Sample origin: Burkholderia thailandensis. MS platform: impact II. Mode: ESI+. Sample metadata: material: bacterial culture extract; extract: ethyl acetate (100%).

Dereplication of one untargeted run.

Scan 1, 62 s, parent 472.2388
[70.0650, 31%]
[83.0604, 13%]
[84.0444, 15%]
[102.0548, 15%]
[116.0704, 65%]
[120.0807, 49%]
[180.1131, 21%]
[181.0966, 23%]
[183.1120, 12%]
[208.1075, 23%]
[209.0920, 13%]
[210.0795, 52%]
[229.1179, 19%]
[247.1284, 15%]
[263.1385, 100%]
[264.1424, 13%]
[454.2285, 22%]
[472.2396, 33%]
C20H34N5O8+; most likely C20H33N5O8 as [M+H]+. No structure assigned.
Ranked candidates for C20H33N5O8 [M+H]+: CC(C)C(NC(=O)C(CCC(=O)O)NC(=O)C1CCCN1C(=O)C(N)CCC(N)=O)C(=O)O (in silico) 12%; none of these 88%
Annotated peaks: 472.2396 = C20H34N5O8+ (precursor); 454.2285 = C20H32N5O7+; 263.1385 = C14H19N2O3+; 247.1284 = C10H19N2O5+; 229.1179 = C10H17N2O4+; 210.0795 = C13H10N2O+•; 209.0920 = C10H13N2O3+; 208.1075 = C10H14N3O2+; 183.1120 = C9H15N2O2+; 181.0966 = C9H13N2O2+; 180.1131 = C9H14N3O+; 120.0807 = C8H10N+; 116.0704 = C5H10NO2+; 102.0548 = C4H8NO2+; 84.0444 = C4H6NO+; 83.0604 = C4H7N2+; 70.0650 = C4H8N+

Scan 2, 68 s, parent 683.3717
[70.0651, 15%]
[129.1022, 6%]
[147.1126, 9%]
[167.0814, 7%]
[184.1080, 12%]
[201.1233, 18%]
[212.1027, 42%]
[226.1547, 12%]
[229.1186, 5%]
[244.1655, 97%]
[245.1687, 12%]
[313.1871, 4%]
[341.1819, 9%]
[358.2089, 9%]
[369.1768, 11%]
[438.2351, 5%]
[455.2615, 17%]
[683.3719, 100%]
C30H51N8O10+; most likely C30H50N8O10 as [M+H]+. No structure assigned. Class: Peptidomimetics.
Annotated peaks: 683.3719 = C30H51N8O10+ (precursor); 455.2615 = C20H35N6O6+; 438.2351 = C20H32N5O6+; 358.2089 = C15H28N5O5+; 341.1819 = C15H25N4O5+; 313.1871 = C14H25N4O4+; 244.1655 = C11H22N3O3+; 226.1547 = C11H20N3O2+; 212.1027 = C9H14N3O3+; 201.1233 = C9H17N2O3+; 184.1080 = C8H14N3O2+; 167.0814 = C8H11N2O2+; 147.1126 = C6H15N2O2+; 129.1022 = C6H13N2O+; 70.0651 = C4H8N+

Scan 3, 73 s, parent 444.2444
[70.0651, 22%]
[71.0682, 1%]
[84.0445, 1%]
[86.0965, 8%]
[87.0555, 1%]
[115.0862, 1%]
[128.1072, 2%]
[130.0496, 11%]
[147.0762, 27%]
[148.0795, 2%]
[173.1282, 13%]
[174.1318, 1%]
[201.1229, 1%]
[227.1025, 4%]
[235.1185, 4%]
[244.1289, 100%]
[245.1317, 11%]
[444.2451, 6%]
C19H34N5O7+; most likely C19H33N5O7 as [M+H]+. No structure assigned.
Ranked candidates for C19H33N5O7 [M+H]+: CCC(C)C(NC(=O)C(N)CO)C(=O)N1CCCC1C(=O)NC(CCC(N)=O)C(=O)O (in silico) 13%; CC(C)CC(NC(=O)C(N)CO)C(=O)N1CCCC1C(=O)NC(CCC(N)=O)C(=O)O (in silico) 6%; none of these 81%
Annotated peaks: 444.2451 = C19H34N5O7+ (precursor); 244.1289 = C10H18N3O4+; 227.1025 = C10H15N2O4+; 173.1282 = C8H17N2O2+; 147.0762 = C5H11N2O3+; 130.0496 = C5H8NO3+; 86.0965 = C5H12N+; 70.0651 = C4H8N+

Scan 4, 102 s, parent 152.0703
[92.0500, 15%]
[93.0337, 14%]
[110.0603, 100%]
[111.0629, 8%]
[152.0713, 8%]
C8H10NO2+; most likely C8H9NO2 as [M+H]+. No structure assigned.
Ranked candidates for C8H9NO2 [M+H]+: Acetaminophen, CC(=O)Nc1ccc(O)cc1 43%; 2-Acetamidophenol, CC(=O)Nc1ccccc1O 18%; none of these 39%
Annotated peaks: 152.0713 = C8H10NO2+ (precursor); 110.0603 = C6H8NO+; 93.0337 = C6H5O+; 92.0500 = C6H6N+

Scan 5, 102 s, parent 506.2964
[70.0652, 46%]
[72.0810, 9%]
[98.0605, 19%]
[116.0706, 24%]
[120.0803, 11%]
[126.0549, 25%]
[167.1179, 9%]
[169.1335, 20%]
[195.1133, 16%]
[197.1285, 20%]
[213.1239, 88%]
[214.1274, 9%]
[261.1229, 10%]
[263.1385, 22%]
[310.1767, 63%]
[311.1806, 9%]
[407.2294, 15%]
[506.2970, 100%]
C25H40N5O6+; most likely C25H39N5O6 as [M+H]+. No structure assigned.
Ranked candidates for C25H39N5O6 [M+H]+: CC(C)C(N)C(=O)N1CCCC1C(=O)N1CCCC1C(=O)N1CCCC1C(=O)N1CCCC1C(=O)O (in silico) 20%; CC(C)C(NC(=O)C1CCCN1)C(=O)N1CCCC1C(=O)N1CCCC1C(=O)N1CCCC1C(=O)O (in silico) 3%; none of these 77%
Annotated peaks: 506.2970 = C25H40N5O6+ (precursor); 407.2294 = C20H31N4O5+; 310.1767 = C15H24N3O4+; 263.1385 = C14H19N2O3+; 261.1229 = C14H17N2O3+; 213.1239 = C10H17N2O3+; 197.1285 = C10H17N2O2+; 195.1133 = C10H15N2O2+; 169.1335 = C9H17N2O+; 167.1179 = C9H15N2O+; 126.0549 = C6H8NO2+; 120.0803 = C8H10N+; 116.0706 = C5H10NO2+; 98.0605 = C5H8NO+; 72.0810 = C4H10N+; 70.0652 = C4H8N+

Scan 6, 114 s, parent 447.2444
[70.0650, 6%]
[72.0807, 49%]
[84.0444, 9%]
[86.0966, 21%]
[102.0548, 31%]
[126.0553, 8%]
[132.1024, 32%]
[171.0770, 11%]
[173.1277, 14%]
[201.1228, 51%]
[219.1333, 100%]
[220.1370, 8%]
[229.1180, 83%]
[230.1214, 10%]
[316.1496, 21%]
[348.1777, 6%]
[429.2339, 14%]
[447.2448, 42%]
C19H35N4O8+; most likely C19H34N4O8 as [M+H]+. No structure assigned.
Ranked candidates for C19H34N4O8 [M+H]+: CC(C)CC(NC(=O)C(CO)NC(=O)C(CCC(=O)O)NC(=O)C(N)C(C)C)C(=O)O (in silico) 19%; none of these 81%
Annotated peaks: 447.2448 = C19H35N4O8+ (precursor); 429.2339 = C19H33N4O7+; 316.1496 = C13H22N3O6+; 229.1180 = C10H17N2O4+; 219.1333 = C9H19N2O4+; 201.1228 = C9H17N2O3+; 173.1277 = C8H17N2O2+; 171.0770 = C7H11N2O3+; 132.1024 = C6H14NO2+; 126.0553 = C6H8NO2+; 102.0548 = C4H8NO2+; 86.0966 = C5H12N+; 84.0444 = C4H6NO+; 72.0807 = C4H10N+; 70.0650 = C4H8N+

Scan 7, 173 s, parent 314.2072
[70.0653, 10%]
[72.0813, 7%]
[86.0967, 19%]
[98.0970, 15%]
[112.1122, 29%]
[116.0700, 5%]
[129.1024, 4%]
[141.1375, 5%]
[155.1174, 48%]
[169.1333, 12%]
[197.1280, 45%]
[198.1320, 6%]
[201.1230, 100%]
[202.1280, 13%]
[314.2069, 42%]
Ion formula C15H28N3O4+; adduct and structure open.
Annotated peaks: 314.2069 = C15H28N3O4+ (precursor); 201.1230 = C9H17N2O3+; 197.1280 = C10H17N2O2+; 169.1333 = C9H17N2O+; 155.1174 = C8H15N2O+; 129.1024 = C6H13N2O+; 116.0700 = C5H10NO2+; 112.1122 = C7H14N+; 98.0970 = C6H12N+; 86.0967 = C5H12N+; 72.0813 = C4H10N+; 70.0653 = C4H8N+

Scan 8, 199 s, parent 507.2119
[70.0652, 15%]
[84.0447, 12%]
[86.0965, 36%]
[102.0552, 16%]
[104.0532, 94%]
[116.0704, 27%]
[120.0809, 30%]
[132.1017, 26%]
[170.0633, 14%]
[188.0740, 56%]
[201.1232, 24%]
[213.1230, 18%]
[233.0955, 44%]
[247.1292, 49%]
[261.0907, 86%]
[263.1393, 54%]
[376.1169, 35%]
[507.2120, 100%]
C20H35N4O9S+; most likely C20H34N4O9S as [M+H]+. No structure assigned. Class: Polypeptides.
Ranked candidates for C20H34N4O9S [M+H]+: CSCCC(N)C(=O)NC(CCC(=O)O)C(=O)NC(CC(=O)O)C(=O)NC(CC(C)C)C(=O)O (in silico) 7%; CCC(C)C(NC(=O)C(CC(=O)O)NC(=O)C(CCC(=O)O)NC(=O)C(N)CCSC)C(=O)O (in silico) 5%; none of these 88%
Annotated peaks: 507.2120 = C20H35N4O9S+ (precursor); 376.1169 = C14H22N3O7S+; 263.1393 = C14H19N2O3+; 247.1292 = C10H19N2O5+; 213.1230 = C10H17N2O3+; 201.1232 = C9H17N2O3+; 188.0740 = C8H14NO2S+; 170.0633 = C8H12NOS+; 132.1017 = C6H14NO2+; 120.0809 = C8H10N+; 116.0704 = C5H10NO2+; 104.0532 = C4H10NS+; 102.0552 = C4H8NO2+; 86.0965 = C5H12N+; 84.0447 = C4H6NO+; 70.0652 = C4H8N+

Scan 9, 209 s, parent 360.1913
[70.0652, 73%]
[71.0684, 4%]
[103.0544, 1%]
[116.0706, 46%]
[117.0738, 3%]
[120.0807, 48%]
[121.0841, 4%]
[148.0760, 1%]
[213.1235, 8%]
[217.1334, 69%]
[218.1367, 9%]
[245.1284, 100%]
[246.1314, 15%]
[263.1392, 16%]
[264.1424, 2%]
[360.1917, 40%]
Ion formula C19H26N3O4+; adduct and structure open. Class: Polypeptides.
Annotated peaks: 360.1917 = C19H26N3O4+ (precursor); 263.1392 = C14H19N2O3+; 245.1284 = C14H17N2O2+; 217.1334 = C13H17N2O+; 213.1235 = C10H17N2O3+; 120.0807 = C8H10N+; 116.0706 = C5H10NO2+; 70.0652 = C4H8N+

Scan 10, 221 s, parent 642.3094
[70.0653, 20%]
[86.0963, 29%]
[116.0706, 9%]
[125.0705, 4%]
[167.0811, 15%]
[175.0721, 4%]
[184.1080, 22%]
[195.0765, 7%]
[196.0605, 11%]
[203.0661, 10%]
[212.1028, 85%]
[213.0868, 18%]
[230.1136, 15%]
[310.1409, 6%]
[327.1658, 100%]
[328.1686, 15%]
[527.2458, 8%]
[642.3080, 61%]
C27H44N7O11+; most likely C27H43N7O11 as [M+H]+. No structure assigned. Class: Polypeptides.
Annotated peaks: 642.3080 = C27H44N7O11+ (precursor); 527.2458 = C22H35N6O9+; 310.1409 = C15H16N7O+; 230.1136 = C9H16N3O4+; 213.0868 = C9H13N2O4+; 212.1028 = C9H14N3O3+; 203.0661 = C7H11N2O5+; 196.0605 = C9H10NO4+; 195.0765 = C9H11N2O3+; 184.1080 = C8H14N3O2+; 167.0811 = C8H11N2O2+; 125.0705 = C6H9N2O+; 116.0706 = C5H10NO2+; 86.0963 = C5H12N+; 70.0653 = C4H8N+

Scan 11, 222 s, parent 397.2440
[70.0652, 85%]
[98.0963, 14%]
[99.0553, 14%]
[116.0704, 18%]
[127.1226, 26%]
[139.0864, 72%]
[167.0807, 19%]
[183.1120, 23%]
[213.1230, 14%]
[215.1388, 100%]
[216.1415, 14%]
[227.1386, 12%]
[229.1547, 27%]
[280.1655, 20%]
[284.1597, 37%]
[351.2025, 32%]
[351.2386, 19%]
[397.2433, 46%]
C19H33N4O5+; most likely C19H32N4O5 as [M+H]+. No structure assigned.
Annotated peaks: 397.2433 = C19H33N4O5+ (precursor); 351.2386 = C18H31N4O3+; 351.2025 = C17H27N4O4+; 284.1597 = C13H22N3O4+; 280.1655 = C14H22N3O3+; 229.1547 = C11H21N2O3+; 227.1386 = C11H19N2O3+; 215.1388 = C10H19N2O3+; 213.1230 = C10H17N2O3+; 183.1120 = C9H15N2O2+; 167.0807 = C8H11N2O2+; 139.0864 = C7H11N2O+; 127.1226 = C7H15N2+; 116.0704 = C5H10NO2+; 99.0553 = C4H7N2O+; 98.0963 = C6H12N+; 70.0652 = C4H8N+

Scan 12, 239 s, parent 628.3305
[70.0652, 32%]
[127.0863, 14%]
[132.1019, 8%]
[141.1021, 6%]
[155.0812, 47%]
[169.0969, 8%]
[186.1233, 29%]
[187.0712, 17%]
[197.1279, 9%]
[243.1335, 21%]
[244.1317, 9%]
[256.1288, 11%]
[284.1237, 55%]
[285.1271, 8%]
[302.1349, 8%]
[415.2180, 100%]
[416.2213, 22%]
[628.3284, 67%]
C27H46N7O10+; most likely C27H45N7O10 as [M+H]+. No structure assigned.
Ranked candidates for C27H45N7O10 [M+H]+: CCC(C)C(NC(=O)C(CCC(=O)O)NC(=O)CNC(=O)C1CCCN1C(=O)C(NC(=O)C(N)CC(N)=O)C(C)C)C(=O)O (in silico) 8%; CC(C)CC(NC(=O)C(CCC(=O)O)NC(=O)CNC(=O)C1CCCN1C(=O)C(NC(=O)C(N)CC(N)=O)C(C)C)C(=O)O (in silico) 3%; none of these 89%
Annotated peaks: 628.3284 = C27H46N7O10+ (precursor); 415.2180 = C18H31N4O7+; 284.1237 = C12H18N3O5+; 256.1288 = C11H18N3O4+; 243.1335 = C11H19N2O4+; 197.1279 = C10H17N2O2+; 187.0712 = C7H11N2O4+; 186.1233 = C8H16N3O2+; 169.0969 = C8H13N2O2+; 155.0812 = C7H11N2O2+; 141.1021 = C7H13N2O+; 132.1019 = C6H14NO2+; 127.0863 = C6H11N2O+; 70.0652 = C4H8N+

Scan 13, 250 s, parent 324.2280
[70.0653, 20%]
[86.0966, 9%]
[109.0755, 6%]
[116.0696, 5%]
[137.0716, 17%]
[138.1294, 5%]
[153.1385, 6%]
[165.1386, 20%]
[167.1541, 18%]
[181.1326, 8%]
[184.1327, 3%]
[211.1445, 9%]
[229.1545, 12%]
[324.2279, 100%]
Ion formula C17H30N3O3+; adduct and structure open. Class: Carboxylic acids and derivatives.
Annotated peaks: 324.2279 = C17H30N3O3+ (precursor); 229.1545 = C11H21N2O3+; 211.1445 = C11H19N2O2+; 184.1327 = C10H18NO2+; 181.1326 = C10H17N2O+; 167.1541 = C10H19N2+; 165.1386 = C10H17N2+; 153.1385 = C9H17N2+; 137.0716 = C7H9N2O+; 116.0696 = C5H10NO2+; 109.0755 = C6H9N2+; 86.0966 = C5H12N+; 70.0653 = C4H8N+

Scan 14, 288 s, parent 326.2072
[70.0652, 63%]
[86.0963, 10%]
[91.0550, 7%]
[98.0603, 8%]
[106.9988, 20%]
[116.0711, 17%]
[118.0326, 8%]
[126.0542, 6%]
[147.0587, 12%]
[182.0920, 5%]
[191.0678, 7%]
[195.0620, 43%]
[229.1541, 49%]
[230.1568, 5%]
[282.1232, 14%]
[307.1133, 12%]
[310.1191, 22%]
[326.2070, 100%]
Ion formula C16H28N3O4+; adduct and structure open. Possibly formed in the source.
Annotated peaks: 326.2070 = C16H28N3O4+ (precursor); 229.1541 = C11H21N2O3+; 182.0920 = C8H12N3O2+; 126.0542 = C6H8NO2+; 116.0711 = C5H10NO2+; 98.0603 = C5H8NO+; 91.0550 = C7H7+; 86.0963 = C5H12N+; 70.0652 = C4H8N+

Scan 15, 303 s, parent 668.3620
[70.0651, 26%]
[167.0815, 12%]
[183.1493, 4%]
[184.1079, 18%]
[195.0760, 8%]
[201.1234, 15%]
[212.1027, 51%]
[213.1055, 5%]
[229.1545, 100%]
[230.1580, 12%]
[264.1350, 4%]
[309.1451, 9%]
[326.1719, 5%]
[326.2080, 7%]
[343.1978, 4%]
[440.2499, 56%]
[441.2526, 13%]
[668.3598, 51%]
C30H50N7O10+; most likely C30H49N7O10 as [M+H]+. No structure assigned. Class: Peptidomimetics.
Annotated peaks: 668.3598 = C30H50N7O10+ (precursor); 343.1978 = C15H27N4O5+; 264.1350 = C13H18N3O3+; 229.1545 = C11H21N2O3+; 212.1027 = C9H14N3O3+; 201.1234 = C9H17N2O3+; 195.0760 = C9H11N2O3+; 184.1079 = C8H14N3O2+; 167.0815 = C8H11N2O2+; 70.0651 = C4H8N+

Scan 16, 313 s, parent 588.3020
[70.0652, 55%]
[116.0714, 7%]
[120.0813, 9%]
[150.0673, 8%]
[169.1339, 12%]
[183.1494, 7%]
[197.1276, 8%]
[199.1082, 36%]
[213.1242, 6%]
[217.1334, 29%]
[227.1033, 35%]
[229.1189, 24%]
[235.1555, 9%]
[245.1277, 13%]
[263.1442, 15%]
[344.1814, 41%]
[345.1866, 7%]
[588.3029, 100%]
C29H42N5O8+; most likely C29H41N5O8 as [M+H]+. No structure assigned.
Ranked candidates for C29H41N5O8 [M+H]+: CC(C)C(NC(=O)C(CCC(=O)O)NC(=O)C1CCCN1C(=O)C(Cc1ccccc1)NC(=O)C1CCCN1)C(=O)O (in silico) 17%; CC(C)C(NC(=O)C(CCC(=O)O)NC(=O)C1CCCN1C(=O)C1CCCN1C(=O)C(N)Cc1ccccc1)C(=O)O (in silico) 5%; none of these 78%
Annotated peaks: 588.3029 = C29H42N5O8+ (precursor); 344.1814 = C15H26N3O6+; 245.1277 = C14H17N2O2+; 235.1555 = C12H19N4O+; 229.1189 = C10H17N2O4+; 227.1033 = C10H15N2O4+; 217.1334 = C13H17N2O+; 213.1242 = C10H17N2O3+; 199.1082 = C9H15N2O3+; 197.1276 = C10H17N2O2+; 183.1494 = C10H19N2O+; 169.1339 = C9H17N2O+; 150.0673 = C9H10O2+•; 120.0813 = C8H10N+; 116.0714 = C5H10NO2+; 70.0652 = C4H8N+

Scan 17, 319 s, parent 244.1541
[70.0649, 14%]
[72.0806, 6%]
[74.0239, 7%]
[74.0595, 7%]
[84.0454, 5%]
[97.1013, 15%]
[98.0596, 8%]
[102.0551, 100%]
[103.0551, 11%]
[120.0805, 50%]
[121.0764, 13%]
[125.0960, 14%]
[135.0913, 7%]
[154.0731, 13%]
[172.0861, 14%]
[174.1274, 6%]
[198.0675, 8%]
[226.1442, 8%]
Ion formula C12H22NO4+; adduct and structure open. Class: Carboxylic acids and derivatives.
Annotated peaks: 226.1442 = C12H20NO3+; 125.0960 = C8H13O+; 120.0805 = C8H10N+; 103.0551 = C8H7+; 102.0551 = C4H8NO2+; 98.0596 = C5H8NO+; 97.1013 = C7H13+; 74.0595 = C3H8NO+; 74.0239 = C2H4NO2+; 72.0806 = C4H10N+; 70.0649 = C4H8N+

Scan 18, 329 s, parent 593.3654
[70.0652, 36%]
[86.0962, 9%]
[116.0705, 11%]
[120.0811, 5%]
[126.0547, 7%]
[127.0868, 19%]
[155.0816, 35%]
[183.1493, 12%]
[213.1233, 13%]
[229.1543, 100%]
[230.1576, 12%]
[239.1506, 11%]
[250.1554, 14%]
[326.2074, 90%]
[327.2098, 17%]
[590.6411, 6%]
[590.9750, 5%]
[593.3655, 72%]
C29H49N6O7+; most likely C29H48N6O7 as [M+H]+. No structure assigned. Class: Polypeptides.
Annotated peaks: 593.3655 = C29H49N6O7+ (precursor); 326.2074 = C16H28N3O4+; 250.1554 = C13H20N3O2+; 239.1506 = C11H19N4O2+; 229.1543 = C11H21N2O3+; 213.1233 = C10H17N2O3+; 183.1493 = C10H19N2O+; 155.0816 = C7H11N2O2+; 127.0868 = C6H11N2O+; 126.0547 = C6H8NO2+; 120.0811 = C8H10N+; 116.0705 = C5H10NO2+; 86.0962 = C5H12N+; 70.0652 = C4H8N+

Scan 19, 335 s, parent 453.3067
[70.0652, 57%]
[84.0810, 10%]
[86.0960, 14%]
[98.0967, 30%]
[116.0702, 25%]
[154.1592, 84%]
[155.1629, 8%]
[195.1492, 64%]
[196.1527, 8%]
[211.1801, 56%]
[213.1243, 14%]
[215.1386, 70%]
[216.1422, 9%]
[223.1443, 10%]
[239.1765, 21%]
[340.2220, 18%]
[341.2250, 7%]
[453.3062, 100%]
C23H41N4O5+; most likely C23H40N4O5 as [M+H]+. No structure assigned.
Annotated peaks: 453.3062 = C23H41N4O5+ (precursor); 340.2220 = C17H30N3O4+; 223.1443 = C12H19N2O2+; 215.1386 = C10H19N2O3+; 213.1243 = C10H17N2O3+; 211.1801 = C12H23N2O+; 195.1492 = C11H19N2O+; 154.1592 = C10H20N+; 116.0702 = C5H10NO2+; 98.0967 = C6H12N+; 86.0960 = C5H12N+; 84.0810 = C5H10N+; 70.0652 = C4H8N+

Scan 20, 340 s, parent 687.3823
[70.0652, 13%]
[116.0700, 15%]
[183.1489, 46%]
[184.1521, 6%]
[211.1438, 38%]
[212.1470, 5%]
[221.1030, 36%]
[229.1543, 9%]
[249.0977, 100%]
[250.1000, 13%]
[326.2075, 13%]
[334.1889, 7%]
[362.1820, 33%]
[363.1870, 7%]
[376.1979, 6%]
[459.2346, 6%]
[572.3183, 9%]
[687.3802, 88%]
C33H51N8O8+; most likely C33H50N8O8 as [M+H]+. No structure assigned.
Annotated peaks: 687.3802 = C33H51N8O8+ (precursor); 572.3183 = C28H42N7O6+; 459.2346 = C22H31N6O5+; 376.1979 = C18H26N5O4+; 362.1820 = C17H24N5O4+; 326.2075 = C16H28N3O4+; 229.1543 = C11H21N2O3+; 221.1030 = C10H13N4O2+; 211.1438 = C11H19N2O2+; 183.1489 = C10H19N2O+; 116.0700 = C5H10NO2+; 70.0652 = C4H8N+

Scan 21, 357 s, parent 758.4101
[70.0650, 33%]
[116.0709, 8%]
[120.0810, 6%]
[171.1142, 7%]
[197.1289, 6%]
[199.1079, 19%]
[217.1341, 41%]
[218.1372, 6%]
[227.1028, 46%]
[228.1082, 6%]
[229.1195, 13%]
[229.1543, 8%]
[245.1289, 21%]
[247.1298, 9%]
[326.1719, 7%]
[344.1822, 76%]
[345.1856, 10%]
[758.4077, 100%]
C37H56N7O10+; most likely C37H55N7O10 as [M+H]+. No structure assigned. Class: Carboxylic acids and derivatives.
Ranked candidates for C37H55N7O10 [M+H]+: CC(NC(=O)C(N)C(C)C)C(=O)N1CCCC1C(=O)NC(Cc1ccccc1)C(=O)N1CCCC1C(=O)NC(CCC(=O)O)C(=O)NC(C(=O)O)C(C)C (in silico) 19%; none of these 81%
Annotated peaks: 758.4077 = C37H56N7O10+ (precursor); 247.1298 = C11H15N6O+; 245.1289 = C14H17N2O2+; 229.1543 = C11H21N2O3+; 229.1195 = C11H13N6+; 227.1028 = C10H15N2O4+; 217.1341 = C13H17N2O+; 199.1079 = C9H15N2O3+; 197.1289 = C10H17N2O2+; 120.0810 = C8H10N+; 116.0709 = C5H10NO2+; 70.0650 = C4H8N+

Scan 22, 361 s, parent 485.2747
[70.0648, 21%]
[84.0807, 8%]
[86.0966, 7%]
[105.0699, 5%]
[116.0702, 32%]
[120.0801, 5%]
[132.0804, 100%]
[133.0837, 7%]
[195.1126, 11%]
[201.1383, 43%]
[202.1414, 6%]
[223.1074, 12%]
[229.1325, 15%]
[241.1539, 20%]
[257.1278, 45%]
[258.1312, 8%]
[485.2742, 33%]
Ion formula C26H37N4O5+; adduct and structure open. Class: Carboxylic acids and derivatives.
Annotated peaks: 485.2742 = C26H37N4O5+ (precursor); 257.1278 = C15H17N2O2+; 241.1539 = C12H21N2O3+; 229.1325 = C14H17N2O+; 223.1074 = C11H15N2O3+; 201.1383 = C13H17N2+; 195.1126 = C10H15N2O2+; 132.0804 = C9H10N+; 120.0801 = C8H10N+; 116.0702 = C5H10NO2+; 105.0699 = C8H9+; 86.0966 = C5H12N+; 84.0807 = C5H10N+; 70.0648 = C4H8N+

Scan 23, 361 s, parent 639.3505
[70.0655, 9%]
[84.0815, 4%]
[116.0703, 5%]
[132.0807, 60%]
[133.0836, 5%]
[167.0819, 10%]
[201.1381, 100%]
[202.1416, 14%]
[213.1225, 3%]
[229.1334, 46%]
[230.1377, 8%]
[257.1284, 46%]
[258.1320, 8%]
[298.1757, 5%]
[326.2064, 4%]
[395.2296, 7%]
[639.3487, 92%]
C33H47N6O7+; most likely C33H46N6O7 as [M+H]+. No structure assigned.
Annotated peaks: 639.3487 = C33H47N6O7+ (precursor); 395.2296 = C19H31N4O5+; 298.1757 = C14H24N3O4+; 257.1284 = C15H17N2O2+; 229.1334 = C14H17N2O+; 201.1381 = C13H17N2+; 167.0819 = C8H11N2O2+; 132.0807 = C9H10N+; 116.0703 = C5H10NO2+; 70.0655 = C4H8N+

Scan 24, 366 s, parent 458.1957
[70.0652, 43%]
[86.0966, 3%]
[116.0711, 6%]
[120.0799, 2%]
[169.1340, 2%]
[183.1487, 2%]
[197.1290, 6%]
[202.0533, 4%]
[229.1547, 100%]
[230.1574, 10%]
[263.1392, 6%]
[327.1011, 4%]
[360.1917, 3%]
C20H32N3O7S+; most likely C20H31N3O7S as [M+H]+. No structure assigned. Class: Carboxylic acids and derivatives.
Annotated peaks: 327.1011 = C14H19N2O5S+; 263.1392 = C14H19N2O3+; 229.1547 = C11H21N2O3+; 202.0533 = C8H12NO3S+; 197.1290 = C10H17N2O2+; 116.0711 = C5H10NO2+; 70.0652 = C4H8N+

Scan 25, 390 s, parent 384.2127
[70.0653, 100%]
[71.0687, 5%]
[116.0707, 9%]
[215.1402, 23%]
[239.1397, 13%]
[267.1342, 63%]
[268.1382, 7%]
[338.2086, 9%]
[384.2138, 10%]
C18H30N3O6+; most likely C18H29N3O6 as [M+H]+. No structure assigned.
Annotated peaks: 384.2138 = C18H30N3O6+ (precursor); 267.1342 = C13H19N2O4+; 239.1397 = C12H19N2O3+; 116.0707 = C5H10NO2+; 70.0653 = C4H8N+

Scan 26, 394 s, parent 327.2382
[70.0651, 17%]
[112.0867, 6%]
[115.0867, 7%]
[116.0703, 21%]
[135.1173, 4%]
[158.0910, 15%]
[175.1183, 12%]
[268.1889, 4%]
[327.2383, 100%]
C16H31N4O3+; most likely C16H30N4O3 as [M+H]+. No structure assigned. Class: Carboxylic acids and derivatives.
Annotated peaks: 327.2383 = C16H31N4O3+ (precursor); 268.1889 = C13H24N4O2+•; 175.1183 = C6H15N4O2+; 135.1173 = C10H15+; 116.0703 = C5H10NO2+; 115.0867 = C5H11N2O+; 112.0867 = C5H10N3+; 70.0651 = C4H8N+

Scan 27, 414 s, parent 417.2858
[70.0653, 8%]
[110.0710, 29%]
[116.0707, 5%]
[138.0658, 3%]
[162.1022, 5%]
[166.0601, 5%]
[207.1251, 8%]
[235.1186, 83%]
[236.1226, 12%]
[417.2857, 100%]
Ion formula C23H37N4O3+; adduct and structure open.
Ranked candidates for C23H38N4O4 [M+H-H2O]+: CCCCCCCCCCCC(=O)NC(Cc1cnc[nH]1)C(=O)N1CCCC1C(=O)O (in silico) 23%; none of these 77%
Annotated peaks: 417.2857 = C23H37N4O3+ (precursor); 235.1186 = C11H15N4O2+; 166.0601 = C7H8N3O2+; 162.1022 = C9H12N3+; 116.0707 = C5H10NO2+; 110.0710 = C5H8N3+; 70.0653 = C4H8N+

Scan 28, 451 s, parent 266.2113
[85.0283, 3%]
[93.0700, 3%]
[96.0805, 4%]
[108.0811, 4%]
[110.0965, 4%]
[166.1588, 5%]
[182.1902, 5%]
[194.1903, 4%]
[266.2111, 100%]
Best ion formula, uncertain: C16H28NO2+.
Annotated peaks: 266.2111 = C16H28NO2+ (precursor); 194.1903 = C13H24N+; 182.1902 = C12H24N+; 166.1588 = C11H20N+; 110.0965 = C7H12N+; 108.0811 = C7H10N+; 96.0805 = C6H10N+; 93.0700 = C7H9+; 85.0283 = C4H5O2+

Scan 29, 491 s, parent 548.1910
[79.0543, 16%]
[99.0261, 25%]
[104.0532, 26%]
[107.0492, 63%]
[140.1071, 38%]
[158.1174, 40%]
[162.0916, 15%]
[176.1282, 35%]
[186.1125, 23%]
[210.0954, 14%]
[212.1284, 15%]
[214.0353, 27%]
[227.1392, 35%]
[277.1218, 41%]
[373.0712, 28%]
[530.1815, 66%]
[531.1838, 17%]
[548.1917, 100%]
C23H38N3O6S3+; most likely C23H37N3O6S3 as [M+H]+. No structure assigned. Class: Peptidomimetics.
Annotated peaks: 548.1917 = C23H38N3O6S3+ (precursor); 530.1815 = C23H36N3O5S3+; 373.0712 = C15H21N2O3S3+; 227.1392 = C11H19N2O3+; 212.1284 = C11H18NO3+; 210.0954 = C11H16NOS+; 186.1125 = C9H16NO3+; 176.1282 = C8H18NO3+; 162.0916 = C10H12NO+; 158.1174 = C8H16NO2+; 140.1071 = C8H14NO+; 107.0492 = C7H7O+; 104.0532 = C4H10NS+; 99.0261 = C5H7S+; 79.0543 = C6H7+
